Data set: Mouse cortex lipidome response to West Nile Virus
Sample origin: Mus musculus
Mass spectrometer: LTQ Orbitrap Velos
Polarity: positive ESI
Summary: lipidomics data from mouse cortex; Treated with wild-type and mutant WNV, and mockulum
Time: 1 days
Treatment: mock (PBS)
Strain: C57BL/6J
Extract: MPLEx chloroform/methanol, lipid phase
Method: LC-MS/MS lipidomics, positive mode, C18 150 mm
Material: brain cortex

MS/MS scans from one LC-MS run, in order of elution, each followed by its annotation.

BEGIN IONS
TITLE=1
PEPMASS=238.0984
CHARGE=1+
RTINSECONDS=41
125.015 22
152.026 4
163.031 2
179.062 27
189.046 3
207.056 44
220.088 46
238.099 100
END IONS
Putatively Ketamine (C13H16ClNO, [M+H]+): c1ccc(C2(NC)CCCCC2=O)c(Cl)c1.
Peak formulas, by exact mass: 238.099 precursor; 220.088 C13H15ClN+; 207.056 C12H12ClO+; 189.046 C12H10Cl+; 179.062 C11H12Cl+; 163.031 C10H8Cl+; 152.026 C8H7ClN+; 125.015 C7H6Cl+ chlorobenzyl

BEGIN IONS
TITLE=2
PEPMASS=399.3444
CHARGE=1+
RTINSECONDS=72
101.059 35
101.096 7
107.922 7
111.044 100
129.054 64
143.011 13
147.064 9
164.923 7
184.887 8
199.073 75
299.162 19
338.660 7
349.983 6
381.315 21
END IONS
Ion C24H47O4+, likely [M+H]+ of C24H46O4; structure open. Class: Fatty Acyls. Confidence 0.96.
Candidates for C24H46O4 [M+H]+, with the chance of each: bis(7-methyloctyl) hexanedioate, CC(C)CCCCCCOC(=O)CCCCC(=O)OCCCCCCC(C)C (13%); bis(3,5,5-trimethylhexyl) hexanedioate, CC(CCOC(=O)CCCCC(=O)OCCC(C)CC(C)(C)C)CC(C)(C)C (5%); dinonyl hexanedioate, CCCCCCCCCOC(=O)CCCCC(=O)OCCCCCCCCC (4%); other (78%)
Peak formulas, by exact mass: 129.054 C6H9O3+; 111.044 C6H7O2+; 101.096 C6H13O+; 101.059 C5H9O2+

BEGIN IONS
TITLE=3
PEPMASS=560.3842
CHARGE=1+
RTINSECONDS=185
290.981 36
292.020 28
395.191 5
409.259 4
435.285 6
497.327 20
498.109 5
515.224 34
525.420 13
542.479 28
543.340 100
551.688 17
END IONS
Unassigned.

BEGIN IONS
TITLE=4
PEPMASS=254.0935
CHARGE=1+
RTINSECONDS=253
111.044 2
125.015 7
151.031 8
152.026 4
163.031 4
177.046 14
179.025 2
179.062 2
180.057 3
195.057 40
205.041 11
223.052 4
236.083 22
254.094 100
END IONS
Ion C13H17ClNO2+, likely [M+H]+ of C13H16ClNO2; structure open. Confidence 0.99.
Candidates for C13H16ClNO2 [M+H]+, with the chance of each: Cyclohexanone, 2-(2-chlorophenyl)-6-hydroxy-2-(methylamino), CNC1(c2ccccc2Cl)CCCC(O)C1=O (38%); CNC1(c2ccccc2Cl)CCC(O)CC1=O (11%); 4-Hydroxyketamine, CNC1(c2ccccc2Cl)CC(O)CCC1=O (6%); other (45%)
Peak formulas, by exact mass: 254.094 precursor; 236.083 C13H15ClNO+; 223.052 C12H12ClO2+; 205.041 C12H10ClO+; 195.057 C11H12ClO+; 180.057 C10H11ClN+; 179.062 C11H12Cl+; 179.025 C10H8ClO+; 177.046 C11H10Cl+; 163.031 C10H8Cl+; 152.026 C8H7ClN+; 151.031 C9H8Cl+; 125.015 C7H6Cl+; 111.044 C6H7O2+

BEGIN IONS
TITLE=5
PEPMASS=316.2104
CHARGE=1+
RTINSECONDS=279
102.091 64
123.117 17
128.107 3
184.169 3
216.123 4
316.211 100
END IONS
Ion C16H30NO5+, likely [M+H]+ of C16H29NO5; structure open. Class: Fatty Acyls. Confidence 0.90.
Candidates for C16H29NO5 [M+H]+, with the chance of each: COC(=O)CCC(=O)OCCN1C(C)(C)CC(O)CC1(C)C (11%); CC1(C)CC(OC(=O)CCCC(=O)O)CC(C)(C)N1CCO (in silico) (3%); COC(=O)CCC(=O)OC1CC(C)(C)N(CCO)C(C)(C)C1 (in silico) (3%); other (83%)
Peak formulas, by exact mass: 316.211 precursor; 216.123 C10H18NO4+; 184.169 C11H22NO+; 128.107 C7H14NO+; 123.117 C9H15+; 102.091 C5H12NO+

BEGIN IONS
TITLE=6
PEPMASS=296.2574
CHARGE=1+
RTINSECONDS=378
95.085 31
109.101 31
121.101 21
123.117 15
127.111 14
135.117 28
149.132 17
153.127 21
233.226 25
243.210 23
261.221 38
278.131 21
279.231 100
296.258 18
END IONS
Ion formula C18H34NO2+; adduct and structure open. Confidence 1.00.
Peak formulas, by exact mass: 296.258 precursor; 279.231 C18H31O2+; 261.221 C18H29O+; 243.210 C18H27+; 233.226 C17H29+; 153.127 C10H17O+; 149.132 C11H17+; 135.117 C10H15+; 127.111 C8H15O+; 123.117 C9H15+; 121.101 C9H13+; 109.101 C8H13+; 95.085 C7H11+

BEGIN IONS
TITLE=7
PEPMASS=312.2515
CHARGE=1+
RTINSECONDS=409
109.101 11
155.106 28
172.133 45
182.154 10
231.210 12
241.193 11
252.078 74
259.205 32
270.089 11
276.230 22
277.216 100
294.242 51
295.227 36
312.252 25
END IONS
Ion formula C18H34NO3+; adduct and structure open. Confidence 1.00.
Peak formulas, by exact mass: 312.252 precursor; 295.227 C18H31O3+; 294.242 C18H32NO2+; 277.216 C18H29O2+; 276.230 C18H30NO+; 259.205 C18H27O+; 241.193 C18H25+; 231.210 C17H27+; 182.154 C11H20NO+; 172.133 C9H18NO2+; 155.106 C9H15O2+; 109.101 C8H13+

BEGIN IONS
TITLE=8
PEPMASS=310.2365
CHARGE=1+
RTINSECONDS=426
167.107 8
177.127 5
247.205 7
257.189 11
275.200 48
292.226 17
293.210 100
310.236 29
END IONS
Ion formula C18H32NO3+; adduct and structure open. Confidence 0.99.
Peak formulas, by exact mass: 310.236 precursor; 293.210 C18H29O3+; 292.226 C18H30NO2+; 275.200 C18H27O2+; 257.189 C18H25O+; 247.205 C17H27O+; 177.127 C12H17O+; 167.107 C10H15O2+

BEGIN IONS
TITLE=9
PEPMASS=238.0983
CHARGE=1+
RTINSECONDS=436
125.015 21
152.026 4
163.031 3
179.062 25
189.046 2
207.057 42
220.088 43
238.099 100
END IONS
Putatively Ketamine (C13H16ClNO, [M+H]+): C1(=O)CCCCC1(NC)c1ccccc1Cl. (Benzenoids > Benzene and substituted derivatives).
Peak formulas, by exact mass: 238.099 precursor; 220.088 C13H15ClN+; 207.057 C12H12ClO+; 189.046 C12H10Cl+; 179.062 C11H12Cl+; 163.031 C10H8Cl+; 152.026 C8H7ClN+; 125.015 C7H6Cl+ chlorobenzyl

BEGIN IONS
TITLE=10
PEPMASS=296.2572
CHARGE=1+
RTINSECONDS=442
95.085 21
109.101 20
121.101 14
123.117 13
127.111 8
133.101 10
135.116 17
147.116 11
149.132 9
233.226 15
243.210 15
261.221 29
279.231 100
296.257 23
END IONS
Ion formula C18H34NO2+; adduct and structure open. Confidence 1.00.
Peak formulas, by exact mass: 296.257 precursor; 279.231 C18H31O2+; 261.221 C18H29O+; 243.210 C18H27+; 233.226 C17H29+; 149.132 C11H17+; 147.116 C11H15+; 135.116 C10H15+; 133.101 C10H13+; 127.111 C8H15O+; 123.117 C9H15+; 121.101 C9H13+; 109.101 C8H13+; 95.085 C7H11+

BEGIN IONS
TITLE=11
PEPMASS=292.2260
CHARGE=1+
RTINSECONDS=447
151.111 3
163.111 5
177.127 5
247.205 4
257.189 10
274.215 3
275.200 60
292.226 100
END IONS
Ion formula C18H30NO2+; adduct and structure open. Confidence 1.00.
Peak formulas, by exact mass: 292.226 precursor; 275.200 C18H27O2+; 274.215 C18H28NO+; 257.189 C18H25O+; 247.205 C17H27O+; 177.127 C12H17O+; 163.111 C11H15O+; 151.111 C10H15O+

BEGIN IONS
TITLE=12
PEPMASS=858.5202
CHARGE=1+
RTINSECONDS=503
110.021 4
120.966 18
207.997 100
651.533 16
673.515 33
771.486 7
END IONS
Ion C46H78NNaO10P+, likely [M+Na]+ of C46H78NO10P; structure open. Class: Glycerophospholipids. Confidence 0.98.
Peak formulas, by exact mass: 207.997 C3H8NNaO6P+; 110.021 C3H5NNaO2+

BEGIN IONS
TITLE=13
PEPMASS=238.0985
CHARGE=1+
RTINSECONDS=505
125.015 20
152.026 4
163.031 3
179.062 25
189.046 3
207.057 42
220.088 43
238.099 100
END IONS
Ketamine, C13H16ClNO, [M+H]+, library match (level 2). SMILES CNC1(c2ccccc2Cl)CCCCC1=O.
Peak formulas, by exact mass: 238.099 precursor; 220.088 C13H15ClN+; 207.057 C12H12ClO+; 189.046 C12H10Cl+; 179.062 C11H12Cl+; 163.031 C10H8Cl+; 152.026 C8H7ClN+; 125.015 C7H6Cl+ chlorobenzyl

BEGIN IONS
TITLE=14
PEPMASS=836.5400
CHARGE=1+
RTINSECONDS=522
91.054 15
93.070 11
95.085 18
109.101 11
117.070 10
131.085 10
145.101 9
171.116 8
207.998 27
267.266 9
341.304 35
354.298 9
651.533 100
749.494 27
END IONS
Level 3: PS 40:6 | C46H78NO10P | [M+H]+.
Peak formulas, by exact mass: 354.298 C21H40NO3+; 341.304 C21H41O3+; 171.116 C13H15+; 145.101 C11H13+; 131.085 C10H11+; 117.070 C9H9+; 109.101 C8H13+; 95.085 C7H11+; 93.070 C7H9+; 91.054 C7H7+

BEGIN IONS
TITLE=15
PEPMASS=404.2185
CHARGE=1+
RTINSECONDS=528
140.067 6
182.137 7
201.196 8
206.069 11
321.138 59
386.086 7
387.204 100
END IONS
Unassigned.

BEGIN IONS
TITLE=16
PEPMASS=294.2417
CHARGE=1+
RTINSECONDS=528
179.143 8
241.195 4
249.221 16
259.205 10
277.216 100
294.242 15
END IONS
Ion formula C18H32NO2+; adduct and structure open. Confidence 1.00.
Peak formulas, by exact mass: 294.242 precursor; 277.216 C18H29O2+; 259.205 C18H27O+; 249.221 C17H29O+; 241.195 C18H25+; 179.143 C12H19O+

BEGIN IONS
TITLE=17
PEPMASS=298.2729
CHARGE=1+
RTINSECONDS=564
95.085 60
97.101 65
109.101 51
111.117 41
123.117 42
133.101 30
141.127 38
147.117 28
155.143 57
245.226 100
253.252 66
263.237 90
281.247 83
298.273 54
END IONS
Ion formula C18H36NO2+; adduct and structure open. Confidence 0.98.
Candidates for C18H35NO2 [M+H]+, with the chance of each: 10-oxooctadecanamide, CCCCCCCCC(=O)CCCCCCCCC(N)=O (26%); 8-(3-octyloxiran-2-yl)octanamide, CCCCCCCCC1OC1CCCCCCCC(N)=O (8%); other (66%)
Peak formulas, by exact mass: 298.273 precursor; 281.247 C18H33O2+; 263.237 C18H31O+; 253.252 C17H33O+; 245.226 C18H29+; 155.143 C10H19O+; 147.117 C11H15+; 141.127 C9H17O+; 133.101 C10H13+; 123.117 C9H15+; 111.117 C8H15+; 109.101 C8H13+; 97.101 C7H13+; 95.085 C7H11+

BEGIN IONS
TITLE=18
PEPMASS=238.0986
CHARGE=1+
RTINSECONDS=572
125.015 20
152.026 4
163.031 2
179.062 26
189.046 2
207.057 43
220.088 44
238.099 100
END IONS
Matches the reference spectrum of Ketamine. Formula C13H16ClNO, ion [M+H]+, structure CNC1(c2ccccc2Cl)CCCCC1=O. (Benzenoids / Benzene and substituted derivatives).
Peak formulas, by exact mass: 238.099 precursor; 220.088 C13H15ClN+; 207.057 C12H12ClO+; 189.046 C12H10Cl+; 179.062 C11H12Cl+; 163.031 C10H8Cl+; 152.026 C8H7ClN+; 125.015 C7H6Cl+ chlorobenzyl

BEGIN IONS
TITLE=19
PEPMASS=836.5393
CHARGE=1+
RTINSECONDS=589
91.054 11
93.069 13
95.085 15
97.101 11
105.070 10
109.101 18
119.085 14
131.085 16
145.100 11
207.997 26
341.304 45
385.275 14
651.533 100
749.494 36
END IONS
phosphatidylserine; PS 40:6; C46H78NO10P; [M+H]+.
Peak formulas, by exact mass: 341.304 C21H41O3+; 145.100 C11H13+; 131.085 C10H11+; 119.085 C9H11+; 109.101 C8H13+; 105.070 C8H9+; 97.101 C7H13+; 95.085 C7H11+; 93.069 C7H9+; 91.054 C7H7+

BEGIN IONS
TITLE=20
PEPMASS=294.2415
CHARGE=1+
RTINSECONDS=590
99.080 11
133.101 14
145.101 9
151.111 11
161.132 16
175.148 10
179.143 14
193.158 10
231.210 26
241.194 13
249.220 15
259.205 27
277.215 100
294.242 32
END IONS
Ion formula C18H32NO2+; adduct and structure open. Confidence 0.99.
Peak formulas, by exact mass: 294.242 precursor; 277.215 C18H29O2+; 259.205 C18H27O+; 249.220 C17H29O+; 241.194 C18H25+; 231.210 C17H27+; 193.158 C13H21O+; 179.143 C12H19O+; 175.148 C13H19+; 161.132 C12H17+; 151.111 C10H15O+; 145.101 C11H13+; 133.101 C10H13+; 99.080 C6H11O+

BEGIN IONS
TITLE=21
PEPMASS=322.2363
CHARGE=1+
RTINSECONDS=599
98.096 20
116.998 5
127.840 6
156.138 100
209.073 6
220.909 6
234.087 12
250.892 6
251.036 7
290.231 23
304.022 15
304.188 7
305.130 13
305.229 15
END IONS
Ion formula C19H32NO3+; adduct and structure open. Confidence 0.99.
Peak formulas, by exact mass: 156.138 C9H18NO+; 98.096 C6H12N+

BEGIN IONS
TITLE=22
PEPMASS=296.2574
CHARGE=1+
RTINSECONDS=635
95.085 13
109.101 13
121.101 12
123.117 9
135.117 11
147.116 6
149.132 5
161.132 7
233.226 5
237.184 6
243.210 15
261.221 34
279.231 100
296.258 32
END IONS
Ion formula C18H34NO2+; adduct and structure open. Class: Fatty Acyls. Confidence 1.00.
Peak formulas, by exact mass: 296.258 precursor; 279.231 C18H31O2+; 261.221 C18H29O+; 243.210 C18H27+; 237.184 C15H25O2+; 233.226 C17H29+; 161.132 C12H17+; 149.132 C11H17+; 147.116 C11H15+; 135.117 C10H15+; 123.117 C9H15+; 121.101 C9H13+; 109.101 C8H13+; 95.085 C7H11+

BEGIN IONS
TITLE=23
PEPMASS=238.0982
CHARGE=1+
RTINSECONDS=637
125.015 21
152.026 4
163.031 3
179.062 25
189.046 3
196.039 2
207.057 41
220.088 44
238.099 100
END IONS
C13H16ClNO, seen as [M+H]+. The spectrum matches Ketamine, CNC1(c2ccccc2Cl)CCCCC1=O (MSI level 2). Compound class: Benzenoids > Benzene and substituted derivatives.
Peak formulas, by exact mass: 238.099 precursor; 220.088 C13H15ClN+; 207.057 C12H12ClO+; 189.046 C12H10Cl+; 179.062 C11H12Cl+; 163.031 C10H8Cl+; 152.026 C8H7ClN+; 125.015 C7H6Cl+ chlorobenzyl

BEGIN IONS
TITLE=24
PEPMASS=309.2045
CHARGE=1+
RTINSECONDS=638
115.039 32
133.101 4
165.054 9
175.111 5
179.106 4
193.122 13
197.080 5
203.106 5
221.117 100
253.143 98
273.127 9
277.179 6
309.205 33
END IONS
Ion formula C18H29O4+; adduct and structure open. Confidence 0.99.
Peak formulas, by exact mass: 309.205 precursor; 277.179 C17H25O3+; 253.143 C14H21O4+; 221.117 C13H17O3+; 197.080 C10H13O4+; 193.122 C12H17O2+; 179.106 C11H15O2+; 175.111 C12H15O+; 165.054 C9H9O3+; 133.101 C10H13+; 115.039 C5H7O3+

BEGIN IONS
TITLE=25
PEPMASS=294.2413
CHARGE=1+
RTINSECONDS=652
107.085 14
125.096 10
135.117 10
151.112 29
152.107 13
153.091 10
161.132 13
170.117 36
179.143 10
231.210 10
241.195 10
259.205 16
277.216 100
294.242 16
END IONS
Ion formula C18H32NO2+; adduct and structure open. Confidence 1.00.
Peak formulas, by exact mass: 294.242 precursor; 277.216 C18H29O2+; 259.205 C18H27O+; 241.195 C18H25+; 231.210 C17H27+; 179.143 C12H19O+; 170.117 C9H16NO2+; 161.132 C12H17+; 153.091 C9H13O2+; 152.107 C9H14NO+; 151.112 C10H15O+; 135.117 C10H15+; 125.096 C8H13O+; 107.085 C8H11+

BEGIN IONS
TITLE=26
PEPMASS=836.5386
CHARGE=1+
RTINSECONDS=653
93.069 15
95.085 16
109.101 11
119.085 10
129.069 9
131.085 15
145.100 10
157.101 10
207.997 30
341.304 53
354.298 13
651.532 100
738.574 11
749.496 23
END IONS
[M+H]+ of PS 40:6, C46H78NO10P (rule-based lipid annotation).
Peak formulas, by exact mass: 354.298 C21H40NO3+; 341.304 C21H41O3+; 157.101 C12H13+; 145.100 C11H13+; 131.085 C10H11+; 129.069 C10H9+; 119.085 C9H11+; 109.101 C8H13+; 95.085 C7H11+; 93.069 C7H9+

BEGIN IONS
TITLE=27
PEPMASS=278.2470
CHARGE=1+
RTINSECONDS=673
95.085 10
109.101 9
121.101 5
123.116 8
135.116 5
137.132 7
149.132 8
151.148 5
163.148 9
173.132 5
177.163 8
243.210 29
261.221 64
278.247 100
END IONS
Ion formula C18H32NO+; adduct and structure open. Confidence 0.98.
Peak formulas, by exact mass: 278.247 precursor; 261.221 C18H29O+; 243.210 C18H27+; 177.163 C13H21+; 163.148 C12H19+; 151.148 C11H19+; 149.132 C11H17+; 137.132 C10H17+; 135.116 C10H15+; 123.116 C9H15+; 121.101 C9H13+; 109.101 C8H13+; 95.085 C7H11+

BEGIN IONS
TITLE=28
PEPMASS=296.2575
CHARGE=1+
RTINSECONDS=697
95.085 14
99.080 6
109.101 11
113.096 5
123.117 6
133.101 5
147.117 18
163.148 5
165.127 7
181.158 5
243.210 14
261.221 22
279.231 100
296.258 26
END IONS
Tentative composition C18H34NO2+. Confidence 0.80.
Peak formulas, by exact mass: 296.258 precursor; 279.231 C18H31O2+; 261.221 C18H29O+; 243.210 C18H27+; 181.158 C12H21O+; 165.127 C11H17O+; 163.148 C12H19+; 147.117 C11H15+; 133.101 C10H13+; 123.117 C9H15+; 113.096 C7H13O+; 109.101 C8H13+; 99.080 C6H11O+; 95.085 C7H11+

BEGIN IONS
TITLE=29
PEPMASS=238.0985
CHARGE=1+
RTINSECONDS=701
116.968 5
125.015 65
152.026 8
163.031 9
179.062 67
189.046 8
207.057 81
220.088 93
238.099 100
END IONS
Neutral formula C13H16ClNO ([M+H]+); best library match Ketamine, SMILES CNC1(c2ccccc2Cl)CCCCC1=O.
Peak formulas, by exact mass: 238.099 precursor; 220.088 C13H15ClN+; 207.057 C12H12ClO+; 189.046 C12H10Cl+; 179.062 C11H12Cl+; 163.031 C10H8Cl+; 152.026 C8H7ClN+; 125.015 C7H6Cl+ chlorobenzyl

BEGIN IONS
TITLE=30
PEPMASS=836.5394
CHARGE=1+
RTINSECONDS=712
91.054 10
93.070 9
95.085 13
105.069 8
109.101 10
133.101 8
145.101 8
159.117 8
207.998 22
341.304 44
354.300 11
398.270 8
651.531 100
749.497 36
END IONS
[M+H]+ of PS 40:6, C46H78NO10P (rule-based lipid annotation).
Peak formulas, by exact mass: 398.270 C25H36NO3+; 354.300 C21H40NO3+; 341.304 C21H41O3+; 159.117 C12H15+; 145.101 C11H13+; 133.101 C10H13+; 109.101 C8H13+; 105.069 C8H9+; 95.085 C7H11+; 93.070 C7H9+; 91.054 C7H7+

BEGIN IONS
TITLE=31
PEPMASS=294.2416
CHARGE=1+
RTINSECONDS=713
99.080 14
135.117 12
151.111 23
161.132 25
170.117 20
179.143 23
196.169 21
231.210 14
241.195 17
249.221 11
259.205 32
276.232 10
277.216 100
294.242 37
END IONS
Ion formula C18H32NO2+; adduct and structure open. Confidence 1.00.
Peak formulas, by exact mass: 294.242 precursor; 277.216 C18H29O2+; 276.232 C18H30NO+; 259.205 C18H27O+; 249.221 C17H29O+; 241.195 C18H25+; 231.210 C17H27+; 196.169 C12H22NO+; 179.143 C12H19O+; 170.117 C9H16NO2+; 161.132 C12H17+; 151.111 C10H15O+; 135.117 C10H15+; 99.080 C6H11O+

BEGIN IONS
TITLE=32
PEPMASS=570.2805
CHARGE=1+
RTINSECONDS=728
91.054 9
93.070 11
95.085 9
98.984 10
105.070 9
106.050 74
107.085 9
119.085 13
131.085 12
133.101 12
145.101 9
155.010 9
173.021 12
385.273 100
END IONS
LPS 22:6, C28H44NO9P, [M+H]+ (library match).
Peak formulas, by exact mass: 385.273 C25H37O3+; 173.021 C3H10O6P+; 155.010 C3H8O5P+; 145.101 C11H13+; 133.101 C10H13+; 131.085 C10H11+; 119.085 C9H11+; 107.085 C8H11+; 106.050 C3H8NO3+; 105.070 C8H9+; 98.984 H4O4P+; 95.085 C7H11+; 93.070 C7H9+; 91.054 C7H7+

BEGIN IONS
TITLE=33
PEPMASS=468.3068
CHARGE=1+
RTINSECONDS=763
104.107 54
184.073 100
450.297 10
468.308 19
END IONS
Fragments are those of a lysophosphatidylcholine. Mass fits LPC 14:0, C22H46NO7P, as [M+H]+.
Peak formulas, by exact mass: 468.308 precursor; 450.297 C22H45NO6P+; 184.073 C5H15NO4P+; 104.107 C5H14NO+
